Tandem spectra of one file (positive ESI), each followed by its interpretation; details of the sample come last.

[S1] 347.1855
57.070 100 C4H9+
109.065 5 C7H9O+
111.080 8 C7H11O+
133.065 4 C9H9O+
133.101 7 C10H13+
161.059 8 C10H9O2+
161.096 7 C11H13O+
171.117 6 C13H15+
173.132 5 C13H17+
189.128 16 C13H17O+
199.112 12 C14H15O+
201.127 9 C14H17O+
217.122 37 C14H17O2+
227.106 12 C15H15O2+
235.133 9 C14H19O3+
243.137 4 C16H19O2+
245.117 37 C15H17O3+
263.127 6 C15H19O4+ loss of C5H8O
273.112 96 C16H17O4+ loss of C4H10O
291.123 7 C16H19O5+ loss of C4H8
301.180 6 C19H25O3+ loss of CH2O2
347.186 11 precursor
Assignment: Ion formula C20H27O5+; adduct and structure open. tR 427 s.

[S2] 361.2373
57.070 25 C4H9+
155.070 12 C8H11O3+
233.154 7 C15H21O2+
259.170 6 C17H23O2+
287.165 3
329.211 100 C21H29O3+ loss of CH4O
361.237 9 precursor
Assignment: C22H33O4+; most likely C22H32O4 as [M+H]+. No structure assigned. tR 432 s.

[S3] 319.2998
55.055 8 C4H7+
57.070 29 C4H9+
67.055 48 C5H7+
69.070 16 C5H9+
71.086 12 C5H11+
81.070 84 C6H9+
83.086 13 C6H11+
93.070 12 C7H9+
95.086 100 C7H11+
97.101 17 C7H13+
105.070 8 C8H9+
109.101 65 C8H13+
121.101 17 C9H13+
123.117 28 C9H15+
133.101 7 C10H13+
135.117 14 C10H15+
137.132 12 C10H17+
147.116 8 C11H15+
151.148 14 C11H19+
161.132 9 C12H17+
301.289 23 C22H37+ loss of H2O
319.300 100 precursor
Assignment: Ion formula C22H39O+; adduct and structure open. Likely class: Fatty Acyls. tR 434 s.

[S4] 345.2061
57.070 15 C4H9+
121.101 13 C9H13+
122.109 6
177.127 100 C12H17O+
215.070 2
215.105 4
225.129 2
243.137 3
271.133 16 C17H19O3+ loss of C4H10O
271.168 6 C18H23O2+ loss of C3H6O2
289.178 2
327.195 7 C21H27O3+ loss of H2O
345.204 2 precursor
Assignment: C21H29O4+; most likely C21H28O4 as [M+H]+. No structure assigned. tR 435 s.

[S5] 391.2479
57.070 82 C4H9+
81.070 4
83.086 6 C6H11+
99.081 3
109.065 4
127.075 78 C7H11O2+
133.101 3
135.117 3
149.023 4 C8H5O3+
191.107 4
193.122 38 C12H17O2+
219.100 4
221.117 6 C13H17O3+
261.149 25 C16H21O3+
265.180 100 C16H25O3+
276.172 23 C17H24O3+•
277.149 4
277.180 69 C17H25O3+
289.179 4
335.185 3
373.236 3
391.248 16 precursor
Assignment: C23H35O5+; most likely C23H34O5 as [M+H]+. No structure assigned. tR 440 s.

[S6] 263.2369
57.070 14 C4H9+
67.055 41 C5H7+
69.070 12 C5H9+
81.070 71 C6H9+
93.070 15 C7H9+
95.086 64 C7H11+
107.086 10 C8H11+
109.101 41 C8H13+
119.086 10 C9H11+
121.101 19 C9H13+
123.117 24 C9H15+
133.101 16 C10H13+
135.117 11 C10H15+
137.133 13 C10H17+
147.117 13 C11H15+
151.148 10 C11H19+
161.133 14 C12H17+
163.148 10 C12H19+
165.164 11 C12H21+ loss of C6H10O
175.148 10 C13H19+ loss of C5H12O
245.227 33 C18H29+ loss of H2O
263.237 100 precursor
Assignment: Ion formula C18H31O+; adduct and structure open. tR 440 s.

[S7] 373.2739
57.070 100 C4H9+
109.065 13 C7H9O+
121.101 30 C9H13+
123.080 31 C8H11O+
139.112 26 C9H15O+
151.075 16 C9H11O2+
159.080 24 C11H11O+
163.075 14 C10H11O2+
167.107 41 C10H15O2+
187.075 23 C12H11O2+
205.086 96 C12H13O3+
215.143 14 C15H19O+
219.101 13 C13H15O3+
257.154 42 C17H21O2+
261.149 69 C16H21O3+
271.169 17 C18H23O2+
271.202 14
275.164 25 C17H23O3+ loss of C7H14
317.211 28 C20H29O3+ loss of C4H8
327.268 15 C23H35O+ loss of CH2O2
355.264 23 C24H35O2+ loss of H2O
373.275 31 precursor
Assignment: Ion formula C24H37O3+; adduct and structure open. Likely class: Benzene and substituted derivatives. tR 445 s.

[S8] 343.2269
57.070 10 C4H9+
81.070 2 C6H9+
109.065 6 C7H9O+
137.060 1
185.096 1
187.112 2 C13H15O+
203.106 2 C13H15O2+
213.091 1
231.102 2 C14H15O3+
233.154 20 C15H21O2+
241.159 1
242.166 1
243.174 3 C17H23O+
259.170 1
287.163 2
299.237 5 C21H31O+ loss of CO2
315.232 9 C21H31O2+ loss of CO
328.202 1
343.227 100 precursor
Assignment: Ion formula C22H31O3+; adduct and structure open. tR 446 s.

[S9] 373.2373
57.070 100 C4H9+
93.070 22 C7H9+
121.101 34 C9H13+
123.080 41 C8H11O+
139.112 15 C9H15O+
151.075 24 C9H11O2+
155.070 19 C8H11O3+
159.080 23 C11H11O+
163.075 16 C10H11O2+
167.106 28 C10H15O2+
187.076 18 C12H11O2+
205.086 85 C12H13O3+
219.102 18 C13H15O3+
257.154 51 C17H21O2+
261.149 59 C16H21O3+
271.170 16 C18H23O2+
275.164 45 C17H23O3+ loss of C6H10O
275.197 13
299.165 25 C19H23O3+ loss of C4H10O
317.211 27 C20H29O3+ loss of C3H4O
355.225 14
373.237 40 precursor
Assignment: Ion formula C23H33O4+; adduct and structure open. tR 446 s.

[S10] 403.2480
57.070 51 C4H9+
131.049 2
159.045 5 C10H7O2+
191.070 14 C11H11O3+
233.154 47 C15H21O2+
245.117 8 C15H17O3+
263.128 6 C15H19O4+
273.112 4
287.164 16 C18H23O3+
291.122 9 C16H19O5+
301.180 34 C19H25O3+
315.159 100 C19H23O4+ loss of C5H12O
329.175 9 C20H25O4+ loss of C4H10O
343.227 2
347.185 66 C20H27O5+ loss of C4H8
371.222 3
403.246 17 precursor
Assignment: C24H35O5+; most likely C24H34O5 as [M+H]+. No structure assigned. Likely class: Benzene and substituted derivatives. tR 449 s.

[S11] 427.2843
57.070 100 C4H9+
127.075 5 C7H11O2+
163.077 3
187.076 8 C12H11O2+
201.090 3
215.144 3
217.160 7 C15H21O+
243.139 4
269.154 3
301.184 3
301.216 25 C20H29O2+
325.182 5
325.217 3
339.148 5
343.226 11 C22H31O3+ loss of C5H8O
369.166 7
370.166 20
370.208 3
371.175 8
371.220 3
409.239 4
427.286 69 precursor
Assignment: Ion formula C27H39O4+; adduct and structure open. tR 450 s.

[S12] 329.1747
53.059 3
57.070 90 C4H9+
74.932 3
123.045 3
146.814 3
179.107 6 C11H15O2+
185.060 22 C12H9O2+
185.096 7 C13H13O+
195.081 8 C14H11O+
213.091 54 C14H13O2+
217.086 7 C13H13O3+
217.122 5 C14H17O2+
227.105 6
230.093 14 C14H14O3+•
241.159 4 C17H21O+ loss of C3H4O3
245.118 42 C15H17O3+ loss of C5H8O
269.154 16 C18H21O2+ loss of C2H4O2
273.112 41 C16H17O4+ loss of C4H8
301.181 19
301.214 4
329.175 100 precursor
Assignment: Best ion formula, uncertain: C20H25O4+. Possibly formed in the source. tR 450 s.

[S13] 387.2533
51.031 5
57.070 51 C4H9+
65.953 5
121.102 8 C9H13+
217.122 7 C14H17O2+
233.118 11 C14H17O3+
233.154 16 C15H21O2+
247.133 6 C15H19O3+
257.118 6 C16H17O3+
273.185 17 C18H25O2+
275.128 16 C16H19O4+
285.185 100 C19H25O2+
287.170 7
313.181 29 C20H25O3+ loss of C4H10O
331.190 34 C20H27O4+ loss of C4H8
366.658 6
387.251 18 precursor
Assignment: Ion formula C24H35O4+; adduct and structure open. tR 451 s.

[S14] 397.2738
57.070 100 C4H9+
95.086 4
109.101 10 C8H13+
111.081 3
125.096 2
139.075 4 C8H11O2+
149.133 6 C11H17+
151.148 5 C11H19+
167.143 6 C11H19O+
195.138 11 C12H19O2+
215.143 4 C15H19O+
227.144 5 C16H19O+
233.190 4 C16H25O+
255.138 22 C17H19O2+
255.174 3
283.206 3
311.201 85 C21H27O2+ loss of C5H10O
353.286 2
397.275 17 precursor
Assignment: Ion formula C26H37O3+; adduct and structure open. tR 456 s.

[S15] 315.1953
57.070 38 C4H9+
81.070 9 C6H9+
109.065 24 C7H9O+
119.975 2
189.128 5 C13H17O+
203.069 12
203.143 2
213.127 2 C15H17O+
231.138 12 C15H19O2+ loss of C5H8O
241.122 3 C16H17O2+ loss of C4H10O
257.155 3 C17H21O2+ loss of C3H6O
259.133 12 C16H19O3+ loss of C4H8
287.200 53 C19H27O2+ loss of CO
315.196 100 precursor
Assignment: Ion formula C20H27O3+; adduct and structure open. tR 460 s.

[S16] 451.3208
57.070 27 C4H9+
149.096 2
177.091 2
191.107 2
233.154 31 C15H21O2+
283.133 4
311.201 5 C21H27O2+
339.195 28 C22H27O3+
367.263 7 C25H35O2+ loss of C5H8O
394.252 4
395.258 100 C26H35O3+ loss of C4H8
423.326 50 C29H43O2+ loss of CO
451.322 34 precursor
Assignment: Ion formula C30H43O3+; adduct and structure open. tR 461 s.

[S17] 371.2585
57.070 42 C4H9+
97.003 5
127.085 5
132.084 5
203.071 100 C12H11O3+
217.122 6 C14H17O2+
233.153 12 C15H21O2+
241.122 8 C16H17O2+
259.133 65 C16H19O3+
297.184 7 C20H25O2+ loss of C4H10O
315.196 63 C20H27O3+ loss of C4H8
371.264 30
Assignment: Ion formula C24H35O3+; adduct and structure open. tR 462 s.

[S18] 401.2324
57.070 24 C4H9+
58.061 2
74.914 2
243.104 3
261.111 7 C15H17O4+
274.119 4 C16H18O4+•
289.106 3 C16H17O5+
317.174 5 C19H25O4+ loss of C5H8O
345.170 33 C20H25O5+ loss of C4H8
345.210 5
373.237 4 C23H33O4+ loss of CO
376.111 3
401.231 100 precursor
Assignment: Best ion formula, uncertain: C24H33O5+. tR 463 s.

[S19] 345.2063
57.070 32 C4H9+
59.050 10 C3H7O+
103.956 2
143.179 3
193.086 5 C11H13O3+
211.111 3
222.746 3
229.122 4 C15H17O2+
239.106 11
257.117 29 C16H17O3+ loss of C5H12O
259.108 3
259.133 48 C16H19O3+ loss of C5H10O
271.134 5 C17H19O3+ loss of C4H10O
289.143 3
295.169 7 C20H23O2+ loss of CH6O2
313.180 100 C20H25O3+ loss of CH4O
315.196 4 C20H27O3+ loss of CH2O
327.195 3
345.206 31 precursor
Assignment: Ion formula C21H29O4+; adduct and structure open. tR 465 s.

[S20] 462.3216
57.070 43 C4H9+
187.111 2
203.107 2
217.159 3
231.102 3
241.158 2
243.173 2
245.153 6 C16H21O2+
257.153 3
259.170 11 C17H23O2+
269.153 4
287.164 19 C18H23O3+
297.220 3
315.231 10 C21H31O2+
325.217 16
343.227 100 C22H31O3+
427.285 7 C27H39O4+ loss of H2O + NH3
Assignment: Ion formula C27H44NO5+; adduct and structure open. tR 467 s.

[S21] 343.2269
57.070 100 C4H9+
80.948 15
132.928 13
187.112 17 C13H15O+
203.106 34 C13H15O2+
231.101 18 C14H15O3+
241.121 14
245.154 24 C16H21O2+ loss of C6H10O
257.156 13
259.169 48 C17H23O2+ loss of C5H8O
269.153 34 C18H21O2+ loss of C4H10O
287.130 27
287.164 74 C18H23O3+ loss of C4H8
299.237 20 C21H31O+ loss of CO2
313.198 14
315.232 51 C21H31O2+ loss of CO
320.662 14
325.216 52 C22H29O2+ loss of H2O
328.222 62
Assignment: Ion formula C22H31O3+; adduct and structure open. tR 469 s.

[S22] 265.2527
55.055 20 C4H7+
57.070 25 C4H9+
67.055 17 C5H7+
69.070 54 C5H9+
71.086 12 C5H11+
81.070 38 C6H9+
83.086 58 C6H11+
93.070 14 C7H9+
95.086 54 C7H11+
97.065 9 C6H9O+
97.101 56 C7H13+
107.086 11 C8H11+
109.101 29 C8H13+
111.080 14 C7H11O+
111.117 23 C8H15+
121.101 26 C9H13+
123.117 13 C9H15+
135.117 38 C10H15+
149.132 22 C11H17+
151.148 10 C11H19+
247.242 38 C18H31+ loss of H2O
265.253 100 precursor
Assignment: Ion formula C18H33O+; adduct and structure open. tR 471 s.

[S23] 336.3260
55.055 24 C4H7+
57.070 31 C4H9+
67.055 46 C5H7+
69.070 68 C5H9+
81.070 98 C6H9+
83.086 71 C6H11+
93.070 25 C7H9+
95.086 100 C7H11+
97.101 71 C7H13+
107.085 21 C8H11+
109.101 76 C8H13+
111.117 27 C8H15+
114.091 19 C6H12NO+
121.101 34 C9H13+
123.117 39 C9H15+
133.101 25 C10H13+
135.117 28 C10H15+
147.117 21 C11H15+
149.132 18 C11H17+
301.289 63 C22H37+ loss of H2O + NH3
319.299 98 C22H39O+ loss of NH3
336.326 66 precursor
Assignment: C22H42NO+; most likely C22H41NO as [M+H]+. No structure assigned. tR 471 s.

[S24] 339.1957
57.070 64 C4H9+
209.097 2
211.112 1
236.083 4
237.091 5 C16H13O2+
237.127 13 C17H17O+
241.123 4 C16H17O2+ loss of C6H10O
250.099 1
253.158 2
255.138 12 C17H19O2+ loss of C5H8O
265.122 59 C18H17O2+ loss of C4H10O
281.154 6 C19H21O2+ loss of C3H6O
283.133 12 C18H19O3+ loss of C4H8
284.140 1
293.190 6 C21H25O+ loss of CH2O2
295.205 2
297.148 9 C19H21O3+ loss of C3H6
297.180 2
311.199 6 C21H27O2+ loss of CO
321.185 15 C22H25O2+ loss of H2O
339.196 100 precursor
Assignment: Ion formula C22H27O3+; adduct and structure open. tR 477 s.

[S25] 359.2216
57.070 16 C4H9+
57.997 3
76.950 3
97.026 4
201.091 14 C13H13O2+
215.032 3
257.154 10 C17H21O2+
280.953 4
298.193 6
299.200 4
303.195 19 C19H27O3+ loss of C3H4O
341.211 100 C22H29O3+ loss of H2O
Assignment: Ion formula C22H31O4+; adduct and structure open. tR 477 s.

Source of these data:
Source given for the study: environmental samples
Acquired on: Q Exactive
Sample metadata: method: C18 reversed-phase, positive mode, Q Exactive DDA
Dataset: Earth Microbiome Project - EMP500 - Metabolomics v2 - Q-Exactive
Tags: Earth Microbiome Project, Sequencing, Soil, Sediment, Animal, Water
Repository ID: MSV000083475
